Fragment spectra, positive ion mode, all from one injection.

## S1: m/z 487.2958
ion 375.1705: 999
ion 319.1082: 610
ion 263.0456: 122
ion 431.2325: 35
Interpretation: Likely formula C29H43O4P ([M+H]+, ion C29H44O4P+). Likely class: Organic phosphoric acids and derivatives. (p = 0.94). It comes off at 168 s.
Chance of each structure for C29H43O4P [M+H]+: CC(C)(C)c1cc2c(c(C(C)(C)C)c1)OP(=O)(O)Oc1c(cc(C(C)(C)C)cc1C(C)(C)C)C2 33% | CC(C)(C)c1ccc2c(C(C)(C)C)c1Cc1c(C(C)(C)C)ccc(c1C(C)(C)C)OP(=O)(O)O2 4% | COP1(=O)Oc2c(cc(C(C)(C)C)cc2C(C)(C)C)-c2cc(C(C)(C)C)cc(C(C)(C)C)c2O1 4% | CC(C)(C)c1cc2c(c(C(C)(C)C)c1)Cc1c(cc(C(C)(C)C)cc1C(C)(C)C)OP(=O)(O)O2 4% | other 55%
Annotated peaks: 263.0456 C13H12O4P+ | 319.1082 C17H20O4P+ | 375.1705 C21H28O4P+

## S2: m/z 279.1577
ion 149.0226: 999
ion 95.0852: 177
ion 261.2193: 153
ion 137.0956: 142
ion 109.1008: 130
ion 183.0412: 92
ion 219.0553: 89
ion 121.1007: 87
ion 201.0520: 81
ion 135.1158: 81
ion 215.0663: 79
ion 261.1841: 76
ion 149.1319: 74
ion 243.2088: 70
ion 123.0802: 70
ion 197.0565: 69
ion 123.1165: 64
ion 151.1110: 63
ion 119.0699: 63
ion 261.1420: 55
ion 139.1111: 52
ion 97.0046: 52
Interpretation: Likely formula C16H22O4 ([M+H]+, ion C16H23O4+). Likely class: Benzene and substituted derivatives. (p = 0.93). It comes off at 193 s.
Annotated peaks: 95.0852 C7H11+ | 109.1008 C8H13+ | 119.0699 C5H11O3+ | 121.1007 C9H13+ | 123.0802 C8H11O+ | 123.1165 C9H15+ | 135.1158 C10H15+ | 137.0956 C9H13O+ | 139.1111 C9H15O+ | 149.0226 C8H5O3+ | 149.1319 C11H17+ | 151.1110 C10H15O+

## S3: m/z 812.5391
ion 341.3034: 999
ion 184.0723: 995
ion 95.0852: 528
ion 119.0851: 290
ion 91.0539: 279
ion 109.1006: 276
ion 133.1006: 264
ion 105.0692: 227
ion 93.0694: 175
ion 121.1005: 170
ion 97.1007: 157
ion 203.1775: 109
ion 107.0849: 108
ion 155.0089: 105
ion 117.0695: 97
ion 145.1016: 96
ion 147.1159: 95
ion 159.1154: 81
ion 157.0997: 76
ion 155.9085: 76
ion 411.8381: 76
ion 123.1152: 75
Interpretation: Likely formula C44H78NO10P ([M+H]+, ion C44H79NO10P+). Likely class: Glycerophospholipids. (p = 0.96). It comes off at 188 s.
Annotated peaks: 91.0539 C7H7+ | 93.0694 C7H9+ | 95.0852 C7H11+ | 97.1007 C7H13+ | 105.0692 C8H9+ | 107.0849 C8H11+ | 109.1006 C8H13+ | 117.0695 C9H9+ | 119.0851 C9H11+ | 121.1005 C9H13+ | 133.1006 C10H13+ | 147.1159 C11H15+ | 155.0089 C3H8O5P+ | 157.0997 C12H13+ | 159.1154 C12H15+ | 184.0723 C5H15NO4P+ | 341.3034 C21H41O3+

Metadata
Organism or sample type: Mus musculus
MS platform: LTQ Orbitrap Velos Pro
Treatment: mock inoculation (PBS)
Method: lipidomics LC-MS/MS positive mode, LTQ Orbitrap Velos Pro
Material: lung
Time: 7 days
Title: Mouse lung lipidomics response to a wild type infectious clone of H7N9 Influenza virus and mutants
Tags: omics, lipidomics, H7N9
Accession: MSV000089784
